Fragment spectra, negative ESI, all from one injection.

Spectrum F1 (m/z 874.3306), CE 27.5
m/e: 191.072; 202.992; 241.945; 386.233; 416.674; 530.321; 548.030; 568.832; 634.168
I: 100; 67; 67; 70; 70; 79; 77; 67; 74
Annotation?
Unassigned.

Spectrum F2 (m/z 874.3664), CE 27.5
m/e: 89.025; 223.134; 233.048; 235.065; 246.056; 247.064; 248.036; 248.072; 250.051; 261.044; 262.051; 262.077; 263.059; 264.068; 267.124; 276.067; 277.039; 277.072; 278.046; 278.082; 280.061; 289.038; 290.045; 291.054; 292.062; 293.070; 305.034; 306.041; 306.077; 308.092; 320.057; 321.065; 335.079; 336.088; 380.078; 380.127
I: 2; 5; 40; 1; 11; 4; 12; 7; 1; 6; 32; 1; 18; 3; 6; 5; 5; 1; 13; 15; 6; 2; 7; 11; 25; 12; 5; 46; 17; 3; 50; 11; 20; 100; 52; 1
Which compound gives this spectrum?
Unassigned.

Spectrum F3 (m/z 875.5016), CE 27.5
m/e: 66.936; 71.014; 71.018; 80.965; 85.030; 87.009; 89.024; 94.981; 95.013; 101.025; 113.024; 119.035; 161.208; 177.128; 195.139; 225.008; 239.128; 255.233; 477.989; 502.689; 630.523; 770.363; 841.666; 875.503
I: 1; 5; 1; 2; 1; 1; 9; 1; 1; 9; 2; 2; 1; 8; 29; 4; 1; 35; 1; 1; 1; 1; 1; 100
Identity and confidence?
SQDG 39:8, C48H76O12S, [M-H]-; sulfoquinovosyldiacylglycerol by its class-specific fragments.
Peak formulas, by exact mass: 875.503 precursor; 255.233 C16H31O2-; 225.008 C6H9O7S-; 195.139 C12H19O2-; 177.128 C12H17O-; 119.035 C4H7O4-; 113.024 C5H5O3-; 101.025 C4H5O3-; 89.024 C3H5O3-; 80.965 HO3S-; 71.014 C3H3O2-

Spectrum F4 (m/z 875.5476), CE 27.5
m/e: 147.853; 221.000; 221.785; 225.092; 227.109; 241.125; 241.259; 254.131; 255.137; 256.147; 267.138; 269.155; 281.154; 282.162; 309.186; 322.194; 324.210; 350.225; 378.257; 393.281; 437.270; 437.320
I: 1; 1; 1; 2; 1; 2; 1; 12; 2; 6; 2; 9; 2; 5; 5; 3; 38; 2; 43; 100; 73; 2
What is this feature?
No confident match or formula.

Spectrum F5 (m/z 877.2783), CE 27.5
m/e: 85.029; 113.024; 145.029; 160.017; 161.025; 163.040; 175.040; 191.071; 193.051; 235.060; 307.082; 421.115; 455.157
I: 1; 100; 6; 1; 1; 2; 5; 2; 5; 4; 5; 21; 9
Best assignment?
Unknown.

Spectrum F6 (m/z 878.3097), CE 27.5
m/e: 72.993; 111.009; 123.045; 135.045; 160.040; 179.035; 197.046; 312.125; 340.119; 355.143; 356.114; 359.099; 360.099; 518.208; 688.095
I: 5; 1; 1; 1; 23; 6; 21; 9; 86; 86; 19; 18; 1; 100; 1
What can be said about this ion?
No confident match or formula.

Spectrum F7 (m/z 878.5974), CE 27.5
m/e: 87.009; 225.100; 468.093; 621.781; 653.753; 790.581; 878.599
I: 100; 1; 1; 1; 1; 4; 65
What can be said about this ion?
Not annotated.

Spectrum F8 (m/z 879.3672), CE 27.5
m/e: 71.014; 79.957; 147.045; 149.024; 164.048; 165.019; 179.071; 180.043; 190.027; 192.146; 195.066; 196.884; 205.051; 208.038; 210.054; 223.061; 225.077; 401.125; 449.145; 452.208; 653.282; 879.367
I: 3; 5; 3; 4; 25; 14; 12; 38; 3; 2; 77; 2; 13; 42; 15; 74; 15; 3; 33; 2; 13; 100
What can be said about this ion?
Unknown.

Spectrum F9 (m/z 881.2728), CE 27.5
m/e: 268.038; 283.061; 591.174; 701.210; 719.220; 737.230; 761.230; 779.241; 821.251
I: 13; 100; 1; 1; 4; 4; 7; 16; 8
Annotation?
Likely formula C38H46O20 ([M+CH3COO]-, ion C40H49O22-). Class: Flavonoids.
Peak formulas, by exact mass: 821.251 C38H45O20- (loss of C2H4O2); 779.241 C36H43O19-; 761.230 C36H41O18-; 283.061 C16H11O5-; 268.038 C15H8O5-•

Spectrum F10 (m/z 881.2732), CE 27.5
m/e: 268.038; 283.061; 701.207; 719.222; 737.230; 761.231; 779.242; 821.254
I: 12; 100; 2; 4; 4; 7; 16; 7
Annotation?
Likely formula C38H46O20 ([M+CH3COO]-, ion C40H49O22-). Class: Flavonoids.
Peak formulas, by exact mass: 821.254 C38H45O20- (loss of C2H4O2); 779.242 C36H43O19-; 761.231 C36H41O18-; 719.222 C34H39O17-; 283.061 C16H11O5-; 268.038 C15H8O5-•

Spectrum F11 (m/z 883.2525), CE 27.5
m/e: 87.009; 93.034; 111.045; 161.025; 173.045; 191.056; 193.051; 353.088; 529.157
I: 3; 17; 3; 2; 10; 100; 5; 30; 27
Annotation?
Not annotated.

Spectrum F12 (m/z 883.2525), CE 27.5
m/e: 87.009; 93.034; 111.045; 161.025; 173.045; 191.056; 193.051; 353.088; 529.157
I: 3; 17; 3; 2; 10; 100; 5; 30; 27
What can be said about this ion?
Unknown.

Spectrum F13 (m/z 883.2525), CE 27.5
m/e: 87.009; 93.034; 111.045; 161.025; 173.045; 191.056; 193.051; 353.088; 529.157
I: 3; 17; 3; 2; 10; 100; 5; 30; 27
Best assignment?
Unknown.

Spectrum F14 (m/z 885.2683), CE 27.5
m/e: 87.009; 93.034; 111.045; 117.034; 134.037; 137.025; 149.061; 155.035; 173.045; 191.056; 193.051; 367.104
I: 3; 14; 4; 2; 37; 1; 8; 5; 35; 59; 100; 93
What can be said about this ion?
No confident match or formula.

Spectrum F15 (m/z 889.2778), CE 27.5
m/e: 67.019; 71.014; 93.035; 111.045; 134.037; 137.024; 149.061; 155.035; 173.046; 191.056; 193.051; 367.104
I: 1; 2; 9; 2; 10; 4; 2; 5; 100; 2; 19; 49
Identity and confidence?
No annotation.

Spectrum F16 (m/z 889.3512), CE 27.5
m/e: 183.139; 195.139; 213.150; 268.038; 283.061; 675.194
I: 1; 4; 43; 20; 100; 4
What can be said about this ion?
Not annotated.

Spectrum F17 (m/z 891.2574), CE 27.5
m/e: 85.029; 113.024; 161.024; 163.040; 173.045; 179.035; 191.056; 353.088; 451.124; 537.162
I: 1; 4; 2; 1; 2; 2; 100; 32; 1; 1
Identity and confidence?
No confident match or formula.

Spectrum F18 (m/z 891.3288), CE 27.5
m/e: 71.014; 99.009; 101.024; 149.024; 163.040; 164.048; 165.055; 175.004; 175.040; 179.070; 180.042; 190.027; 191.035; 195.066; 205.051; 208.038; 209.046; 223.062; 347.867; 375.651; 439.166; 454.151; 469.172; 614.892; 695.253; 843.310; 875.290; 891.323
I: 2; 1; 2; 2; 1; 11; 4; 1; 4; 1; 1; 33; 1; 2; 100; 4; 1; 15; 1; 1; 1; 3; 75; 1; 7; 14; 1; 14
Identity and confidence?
Likely formula C43H56O20 ([M-H]-, ion C43H55O20-).
Peak formulas, by exact mass: 891.323 precursor; 843.310 C42H51O18- (loss of CH4O2); 695.253 C40H39O11-; 469.172 C22H29O11-; 223.062 C11H11O5-; 205.051 C11H9O4-; 190.027 C10H6O4-•; 175.040 C10H7O3-; 164.048 C9H8O3-•

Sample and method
Source given for the study: Coptis chinensis
MS platform: Q Exactive
Dataset: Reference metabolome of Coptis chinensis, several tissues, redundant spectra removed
